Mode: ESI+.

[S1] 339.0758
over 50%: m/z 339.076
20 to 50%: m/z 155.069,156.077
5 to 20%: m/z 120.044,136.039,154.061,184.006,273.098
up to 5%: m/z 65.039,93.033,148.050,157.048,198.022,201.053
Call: C13H15N4O5S+; most likely C13H14N4O5S as [M+H]+. No structure assigned. Class: Benzene and substituted derivatives. Confidence 1.00. RT = 3.6 min.
Possible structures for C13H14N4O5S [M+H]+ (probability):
- COc1cc(NS(=O)(=O)c2ccc(NC=O)cc2)nc(OC)n1: 0.49
- COc1cc(OC)nc(NS(=O)(=O)c2ccc(NC=O)cc2)n1 (in silico): 0.06
- not listed: 0.45
Fragment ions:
- 65.039: C5H5+
- 93.033: C6H5O+
- 120.044: C7H6NO+
- 136.039: C7H6NO2+
- 148.050: C7H6N3O+
- 154.061: C6H8N3O2+
- 155.069: C6H9N3O2+•
- 156.077: C6H10N3O2+
- 157.048: C5H7N3O3+•
- 184.006: C7H6NO3S+
- 198.022: C8H8NO3S+
- 273.098: C13H13N4O3+
- 339.076: C13H15N4O5S+ precursor

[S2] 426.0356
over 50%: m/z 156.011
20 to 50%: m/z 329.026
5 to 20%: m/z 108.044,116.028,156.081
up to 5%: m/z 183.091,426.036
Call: C15H16N5O4S3+; most likely C15H15N5O4S3 as [M+H]+. No structure assigned. Class: Benzene and substituted derivatives. Confidence 0.99. RT = 3.7 min.
Possible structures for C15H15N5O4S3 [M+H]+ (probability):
- Cc1nnc(NS(=O)(=O)c2ccc(NS(=O)(=O)c3ccc(N)cc3)cc2)s1 (in silico): 0.22
- not listed: 0.78
Fragment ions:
- 108.044: C6H6NO+
- 116.028: C3H6N3S+
- 156.011: C6H6NO2S+
- 156.081: C11H10N+
- 329.026: C10H11N5O4S2+•
- 426.036: C15H16N5O4S3+ precursor

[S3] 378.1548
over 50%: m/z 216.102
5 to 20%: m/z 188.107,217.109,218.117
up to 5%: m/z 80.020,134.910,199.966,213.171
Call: The ion is C19H24NO7+. Confidence 0.98. RT = 3.9 min.
Fragment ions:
- 188.107: C12H14NO+
- 216.102: C13H14NO2+
- 217.109: C13H15NO2+•
- 218.117: C13H16NO2+

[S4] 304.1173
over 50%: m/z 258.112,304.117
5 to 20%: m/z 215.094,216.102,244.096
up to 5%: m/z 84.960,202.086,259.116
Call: C16H18NO5+; most likely C16H17NO5 as [M+H]+. No structure assigned. Confidence 0.90. RT = 4.1 min.
Fragment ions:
- 216.102: C13H14NO2+
- 244.096: C14H14NO3+
- 258.112: C15H16NO3+
- 304.117: C16H18NO5+ precursor

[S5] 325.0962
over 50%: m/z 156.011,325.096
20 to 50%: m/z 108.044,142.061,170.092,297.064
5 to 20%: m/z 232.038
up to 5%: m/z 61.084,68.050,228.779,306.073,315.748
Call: C13H17N4O4S+; most likely C13H16N4O4S as [M+H]+. No structure assigned. Class: Benzene and substituted derivatives. Confidence 0.99. RT = 4.1 min.
Possible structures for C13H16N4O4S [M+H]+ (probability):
- CCOc1nc(NS(=O)(=O)c2ccc(N)cc2)cc(OC)n1 (in silico): 0.09
- CCOc1cc(NS(=O)(=O)c2ccc(N)cc2)nc(OC)n1 (in silico): 0.05
- CCOc1cc(OC)nc(NS(=O)(=O)c2ccc(N)cc2)n1 (in silico): 0.03
- not listed: 0.83
Fragment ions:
- 108.044: C6H6NO+
- 142.061: C5H8N3O2+
- 156.011: C6H6NO2S+
- 170.092: C7H12N3O2+
- 232.038: C7H10N3O4S+
- 297.064: C11H13N4O4S+
- 325.096: C13H17N4O4S+ precursor

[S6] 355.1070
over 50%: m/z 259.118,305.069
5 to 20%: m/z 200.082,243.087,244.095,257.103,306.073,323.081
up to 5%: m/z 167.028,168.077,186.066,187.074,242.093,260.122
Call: C14H19N4O5S+; most likely C14H18N4O5S as [M+H]+. No structure assigned. Confidence 0.97. RT = 4.1 min.
Fragment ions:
- 200.082: C11H10N3O+
- 243.087: C12H11N4O2+
- 244.095: C12H12N4O2+•
- 257.103: C13H13N4O2+
- 259.118: C13H15N4O2+
- 305.069: C13H13N4O3S+
- 323.081: C13H15N4O4S+

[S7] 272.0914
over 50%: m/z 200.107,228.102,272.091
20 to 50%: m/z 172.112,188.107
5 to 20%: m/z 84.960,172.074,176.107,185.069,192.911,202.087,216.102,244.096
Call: The ion is C15H14NO4+. Confidence 0.99. RT = 4.2 min.
Fragment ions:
- 172.112: C12H14N+
- 188.107: C12H14NO+
- 200.107: C13H14NO+
- 216.102: C13H14NO2+
- 228.102: C14H14NO2+
- 244.096: C14H14NO3+
- 272.091: C15H14NO4+ precursor

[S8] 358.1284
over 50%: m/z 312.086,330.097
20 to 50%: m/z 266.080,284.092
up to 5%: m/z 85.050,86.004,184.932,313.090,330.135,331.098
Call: C19H20NO6+; most likely C19H19NO6 as [M+H]+. No structure assigned. Confidence 0.88. RT = 4.3 min.
Possible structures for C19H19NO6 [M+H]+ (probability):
- CCOC(=O)c1cn2c(cc1=O)-c1cc3c(cc1CC2)OCC(O)CO3: 0.10
- not listed: 0.90
Fragment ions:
- 266.080: C16H12NO3+
- 284.092: C16H14NO4+
- 312.086: C17H14NO5+
- 330.097: C17H16NO6+

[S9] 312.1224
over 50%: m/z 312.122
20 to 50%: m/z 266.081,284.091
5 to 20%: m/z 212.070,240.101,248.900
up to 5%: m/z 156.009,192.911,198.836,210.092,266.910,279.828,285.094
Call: C18H18NO4+; most likely C18H17NO4 as [M+H]+. No structure assigned. Confidence 0.93. RT = 4.3 min.
Fragment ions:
- 210.092: C14H12NO+
- 212.070: C13H10NO2+
- 240.101: C15H14NO2+
- 266.081: C16H12NO3+
- 284.091: C16H14NO4+
- 312.122: C18H18NO4+ precursor

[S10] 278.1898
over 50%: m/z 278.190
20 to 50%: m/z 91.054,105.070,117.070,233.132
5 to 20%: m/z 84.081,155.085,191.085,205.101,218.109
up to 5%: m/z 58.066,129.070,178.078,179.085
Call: [M+H]+, C20H23N, CN(C)CCC=C1c2ccccc2CCc2ccccc21, Amitriptyline [level 2]. RT = 4.3 min.
Fragment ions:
- 58.066: C3H8N+ dimethyliminium
- 84.081: C5H10N+
- 91.054: C7H7+ benzyl/tropylium
- 105.070: C8H9+
- 117.070: C9H9+
- 129.070: C10H9+
- 155.085: C12H11+
- 179.085: C14H11+
- 191.085: C15H11+
- 205.101: C16H13+
- 218.109: C17H14+•
- 233.132: C18H17+
- 278.190: C20H24N+ precursor

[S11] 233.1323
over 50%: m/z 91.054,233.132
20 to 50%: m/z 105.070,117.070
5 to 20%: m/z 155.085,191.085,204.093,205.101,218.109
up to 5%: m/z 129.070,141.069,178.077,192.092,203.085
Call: The ion is C18H17+. Confidence 1.00. RT = 4.3 min.
Fragment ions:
- 91.054: C7H7+
- 105.070: C8H9+
- 117.070: C9H9+
- 129.070: C10H9+
- 155.085: C12H11+
- 191.085: C15H11+
- 203.085: C16H11+
- 204.093: C16H12+•
- 205.101: C16H13+
- 218.109: C17H14+•
- 233.132: C18H17+ precursor

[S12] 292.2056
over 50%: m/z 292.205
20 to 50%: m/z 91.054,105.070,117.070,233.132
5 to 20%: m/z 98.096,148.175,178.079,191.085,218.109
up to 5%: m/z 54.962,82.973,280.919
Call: C21H26N+; most likely C21H25N as [M+H]+. No structure assigned. Confidence 0.96. RT = 4.5 min.
Possible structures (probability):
- CCN(C)CCC=C1c2ccccc2CCc2ccccc21 as [M+H]+: 0.44
- CC(C)NCCC=C1c2ccccc2CCc2ccccc21 as [M+H]+: 0.17
- C[N+](C)(C)CCC=C1c2ccccc2CCc2ccccc21 as [M]+: 0.06
- not listed: 0.33
Fragment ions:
- 91.054: C7H7+
- 98.096: C6H12N+
- 105.070: C8H9+
- 117.070: C9H9+
- 191.085: C15H11+
- 218.109: C17H14+•
- 233.132: C18H17+
- 292.205: C21H26N+ precursor

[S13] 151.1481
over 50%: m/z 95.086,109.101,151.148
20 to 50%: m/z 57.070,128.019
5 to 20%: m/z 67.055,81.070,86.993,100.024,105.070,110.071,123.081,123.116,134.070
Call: The ion is C11H19+. Confidence 1.00. RT = 4.8 min.
Fragment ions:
- 57.070: C4H9+
- 67.055: C5H7+
- 81.070: C6H9+
- 95.086: C7H11+
- 109.101: C8H13+
- 123.116: C9H15+
- 151.148: C11H19+ precursor

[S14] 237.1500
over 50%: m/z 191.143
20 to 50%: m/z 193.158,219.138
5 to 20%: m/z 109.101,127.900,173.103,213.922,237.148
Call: The ion is C14H21O3+. Confidence 1.00. RT = 4.8 min.
Fragment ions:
- 109.101: C8H13+
- 191.143: C13H19O+
- 193.158: C13H21O+
- 219.138: C14H19O2+
- 237.148: C14H21O3+ precursor

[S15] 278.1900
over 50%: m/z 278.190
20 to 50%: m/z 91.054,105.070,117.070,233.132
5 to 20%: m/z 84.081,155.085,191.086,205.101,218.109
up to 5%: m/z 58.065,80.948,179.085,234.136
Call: Putatively Amitriptyline (C20H23N, [M+H]+): CN(C)CCC=C1c2ccccc2CCc2ccccc21. RT = 4.9 min.
Fragment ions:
- 58.065: C3H8N+ dimethyliminium
- 84.081: C5H10N+
- 91.054: C7H7+ benzyl/tropylium
- 105.070: C8H9+
- 117.070: C9H9+
- 155.085: C12H11+
- 179.085: C14H11+
- 191.086: C15H11+
- 205.101: C16H13+
- 218.109: C17H14+•
- 233.132: C18H17+
- 278.190: C20H24N+ precursor

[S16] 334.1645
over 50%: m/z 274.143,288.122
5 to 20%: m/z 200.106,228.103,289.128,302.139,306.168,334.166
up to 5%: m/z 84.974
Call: The ion is C18H24NO5+. Confidence 0.99. RT = 4.9 min.
Fragment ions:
- 200.106: C13H14NO+
- 228.103: C14H14NO2+
- 274.143: C16H20NO3+
- 288.122: C16H18NO4+
- 302.139: C17H20NO4+
- 306.168: C17H24NO4+
- 334.166: C18H24NO5+ precursor

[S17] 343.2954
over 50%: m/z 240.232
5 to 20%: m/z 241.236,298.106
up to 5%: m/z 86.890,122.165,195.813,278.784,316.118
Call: The ion is C19H39N2O3+. Class: Carboxylic acids and derivatives. Confidence 1.00. RT = 4.9 min.
Fragment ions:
- 240.232: C15H30NO+

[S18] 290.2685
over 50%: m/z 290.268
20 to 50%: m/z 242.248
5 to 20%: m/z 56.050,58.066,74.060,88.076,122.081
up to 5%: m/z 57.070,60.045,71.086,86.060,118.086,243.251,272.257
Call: The ion is C16H36NO3+. Class: Organonitrogen compounds. Confidence 0.99. RT = 5.1 min.
Fragment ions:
- 56.050: C3H6N+
- 57.070: C4H9+
- 58.066: C3H8N+
- 71.086: C5H11+
- 74.060: C3H8NO+
- 88.076: C4H10NO+
- 118.086: C5H12NO2+
- 122.081: C4H12NO3+
- 242.248: C15H32NO+
- 272.257: C16H34NO2+
- 290.268: C16H36NO3+ precursor

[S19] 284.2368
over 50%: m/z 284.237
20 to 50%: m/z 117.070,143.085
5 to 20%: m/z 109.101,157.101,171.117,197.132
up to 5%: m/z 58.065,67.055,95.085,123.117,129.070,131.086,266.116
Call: The ion is C20H30N+. Confidence 1.00. RT = 5.1 min.
Fragment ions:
- 58.065: C3H8N+
- 67.055: C5H7+
- 95.085: C7H11+
- 109.101: C8H13+
- 117.070: C9H9+
- 123.117: C9H15+
- 129.070: C10H9+
- 131.086: C10H11+
- 143.085: C11H11+
- 157.101: C12H13+
- 171.117: C13H15+
- 197.132: C15H17+
- 284.237: C20H30N+ precursor

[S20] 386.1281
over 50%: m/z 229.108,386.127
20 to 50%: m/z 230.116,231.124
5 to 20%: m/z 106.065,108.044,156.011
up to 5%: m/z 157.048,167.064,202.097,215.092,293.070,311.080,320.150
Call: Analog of Sulfapyrazole (Cc1cc(NS(=O)(=O)c2ccc(N)cc2)n(-c2ccccc2)n1); mass difference +57.0215, +C2H3NO. Ion C18H20N5O3S+, neutral C18H19N5O3S. The formula is firmer than the structure. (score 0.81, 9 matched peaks). RT = 5.2 min.
Fragment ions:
- 106.065: C7H8N+
- 108.044: C6H6NO+
- 156.011: C6H6NO2S+
- 202.097: C11H12N3O+
- 215.092: C11H11N4O+
- 229.108: C12H13N4O+
- 231.124: C12H15N4O+
- 293.070: C12H13N4O3S+
- 386.127: C18H20N5O3S+ precursor

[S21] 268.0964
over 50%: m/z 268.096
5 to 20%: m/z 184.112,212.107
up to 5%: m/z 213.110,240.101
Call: The ion is C16H14NO3+. Confidence 0.99. RT = 5.4 min.
Possible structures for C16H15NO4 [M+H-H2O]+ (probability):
- Coumarin 343, O=C(O)c1cc2cc3c4c(c2oc1=O)CCCN4CCC3: 0.30
- not listed: 0.70
Fragment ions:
- 184.112: C13H14N+
- 212.107: C14H14NO+
- 240.101: C15H14NO2+
- 268.096: C16H14NO3+ precursor

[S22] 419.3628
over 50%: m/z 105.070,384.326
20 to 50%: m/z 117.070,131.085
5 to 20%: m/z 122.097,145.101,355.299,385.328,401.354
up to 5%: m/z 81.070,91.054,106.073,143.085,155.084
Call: C26H47N2O2+; most likely C26H46N2O2 as [M+H]+. No structure assigned. Confidence 0.84. RT = 5.5 min.
Fragment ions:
- 91.054: C7H7+
- 105.070: C8H9+
- 117.070: C9H9+
- 122.097: C8H12N+
- 131.085: C10H11+
- 143.085: C11H11+
- 145.101: C11H13+
- 355.299: C25H39O+
- 384.326: C26H42NO+
- 401.354: C26H45N2O+

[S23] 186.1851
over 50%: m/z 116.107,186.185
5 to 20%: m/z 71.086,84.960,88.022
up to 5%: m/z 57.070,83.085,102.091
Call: C11H24NO+; most likely C11H23NO as [M+H]+. No structure assigned. Confidence 0.99. RT = 5.6 min.
Possible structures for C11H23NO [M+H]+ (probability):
- CCC(C)CNC(=O)C(C)C(C)C (in silico): 0.12
- N-[(2S)-2-methylbutyl]hexanamide, CCCCCC(=O)NCC(C)CC: 0.08
- 3-methyl-N-(2-methylbutyl)pentanamide, CCC(C)CNC(=O)CC(C)CC: 0.08
- N-pentylhexanamide, CCCCCNC(=O)CCCCC: 0.07
- not listed: 0.65
Fragment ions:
- 57.070: C4H9+
- 71.086: C5H11+
- 83.085: C6H11+
- 102.091: C5H12NO+
- 116.107: C6H14NO+
- 186.185: C11H24NO+ precursor

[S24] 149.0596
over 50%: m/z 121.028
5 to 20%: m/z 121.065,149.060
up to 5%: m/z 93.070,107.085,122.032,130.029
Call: The ion is C9H9O2+. Confidence 1.00. RT = 5.6 min.
Fragment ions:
- 121.028: C7H5O2+
- 121.065: C8H9O+
- 149.060: C9H9O2+ precursor

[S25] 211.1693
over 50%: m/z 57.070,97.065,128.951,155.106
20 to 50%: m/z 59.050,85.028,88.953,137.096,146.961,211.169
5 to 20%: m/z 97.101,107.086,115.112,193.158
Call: C13H23O2+; most likely C13H22O2 as [M+H]+. No structure assigned. Confidence 0.95. RT = 5.7 min.
Fragment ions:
- 57.070: C4H9+
- 59.050: C3H7O+
- 85.028: C4H5O2+
- 97.065: C6H9O+
- 97.101: C7H13+
- 107.086: C8H11+
- 115.112: C7H15O+
- 137.096: C9H13O+
- 155.106: C9H15O2+
- 193.158: C13H21O+
- 211.169: C13H23O2+ precursor

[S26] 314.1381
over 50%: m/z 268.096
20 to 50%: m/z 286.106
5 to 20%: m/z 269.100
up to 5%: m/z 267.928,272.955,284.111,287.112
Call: Best structure, with high confidence: Coumarin 314, CCOC(=O)c1cc2cc3c4c(c2oc1=O)CCCN4CCC3 (C18H19NO4, [M+H]+). Class: Coumarins and derivatives. Confidence 0.93. RT = 5.9 min.
Possible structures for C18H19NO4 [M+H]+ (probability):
- Coumarin 314, CCOC(=O)c1cc2cc3c4c(c2oc1=O)CCCN4CCC3: 0.93
- not listed: 0.07
Fragment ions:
- 268.096: C16H14NO3+
- 286.106: C16H16NO4+

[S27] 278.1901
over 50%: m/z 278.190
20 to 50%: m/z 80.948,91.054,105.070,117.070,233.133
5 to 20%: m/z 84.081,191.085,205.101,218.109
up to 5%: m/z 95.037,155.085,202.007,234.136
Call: The ion is C20H24N+. Class: Dibenzocycloheptenes. Confidence 1.00. RT = 5.9 min.
Fragment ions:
- 84.081: C5H10N+
- 91.054: C7H7+
- 105.070: C8H9+
- 117.070: C9H9+
- 155.085: C12H11+
- 191.085: C15H11+
- 205.101: C16H13+
- 218.109: C17H14+•
- 233.133: C18H17+
- 278.190: C20H24N+ precursor

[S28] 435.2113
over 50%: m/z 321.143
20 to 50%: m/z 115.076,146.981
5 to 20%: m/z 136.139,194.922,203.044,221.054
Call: C18H37NaO8P+; most likely C18H37O8P as [M+Na]+. No structure assigned. Confidence 0.98. RT = 6.2 min.
Possible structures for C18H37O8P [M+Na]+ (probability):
- bis(2-butoxyethyl) 2-(4-oxobutoxy)ethyl phosphate, CCCCOCCOP(=O)(OCCOCCCC)OCCOCCCC=O: 0.11
- CCCCOCCOP(=O)(OCCOCCCC)OCCOC(=O)CCC (in silico): 0.08
- CCCCOCCOP(=O)(OCCOCCCC)OCCOC(=O)C(C)C (in silico): 0.03
- not listed: 0.78
Fragment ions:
- 115.076: C6H11O2+
- 146.981: C2H5NaO4P+
- 203.044: C6H13NaO4P+
- 221.054: C6H15NaO5P+
- 321.143: C12H27NaO6P+

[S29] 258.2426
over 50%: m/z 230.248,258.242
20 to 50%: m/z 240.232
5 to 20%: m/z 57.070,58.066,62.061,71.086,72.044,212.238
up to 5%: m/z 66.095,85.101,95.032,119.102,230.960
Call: C15H32NO2+; most likely C15H31NO2 as [M+H]+. No structure assigned. Class: Carboxylic acids and derivatives. Confidence 0.92. RT = 6.3 min.
Possible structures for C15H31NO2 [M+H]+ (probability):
- CCCCCCCCCCCCN(C=O)CCO (in silico): 0.20
- not listed: 0.80
Fragment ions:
- 57.070: C4H9+
- 58.066: C3H8N+
- 62.061: C2H8NO+
- 71.086: C5H11+
- 72.044: C3H6NO+
- 85.101: C6H13+
- 230.248: C14H32NO+
- 240.232: C15H30NO+
- 258.242: C15H32NO2+ precursor

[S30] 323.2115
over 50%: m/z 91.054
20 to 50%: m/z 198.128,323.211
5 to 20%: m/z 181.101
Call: C21H27N2O+; most likely C21H26N2O as [M+H]+. No structure assigned. Confidence 0.99. RT = 6.4 min.
Possible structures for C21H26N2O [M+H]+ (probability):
- 3-Cyclohexyl-1,1-dibenzylurea, O=C(NC1CCCCC1)N(Cc1ccccc1)Cc1ccccc1: 0.35
- not listed: 0.65
Fragment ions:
- 91.054: C7H7+
- 181.101: C14H13+
- 198.128: C14H16N+
- 323.211: C21H27N2O+ precursor

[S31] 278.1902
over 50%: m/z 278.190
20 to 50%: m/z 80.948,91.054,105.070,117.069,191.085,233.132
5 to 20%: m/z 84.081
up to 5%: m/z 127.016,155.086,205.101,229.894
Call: The ion is C20H24N+. Class: Dibenzocycloheptenes. Confidence 1.00. RT = 6.4 min.
Fragment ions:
- 84.081: C5H10N+
- 91.054: C7H7+
- 105.070: C8H9+
- 117.069: C9H9+
- 155.086: C12H11+
- 191.085: C15H11+
- 205.101: C16H13+
- 233.132: C18H17+
- 278.190: C20H24N+ precursor

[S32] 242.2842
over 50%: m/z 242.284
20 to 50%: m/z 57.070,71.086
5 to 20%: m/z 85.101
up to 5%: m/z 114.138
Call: The ion is C16H36N+. Confidence 1.00. RT = 6.5 min.
Fragment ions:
- 57.070: C4H9+
- 71.086: C5H11+
- 85.101: C6H13+
- 242.284: C16H36N+ precursor

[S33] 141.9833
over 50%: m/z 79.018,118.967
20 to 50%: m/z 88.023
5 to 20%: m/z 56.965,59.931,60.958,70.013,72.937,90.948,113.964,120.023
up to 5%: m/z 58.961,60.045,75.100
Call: Not annotated. RT = 6.7 min

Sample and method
Mass spectrometer: Q Exactive
Material: six sulfonamide standard mix
Method: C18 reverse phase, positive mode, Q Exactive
Run type: standard
Dataset: ONR Primary - Stool
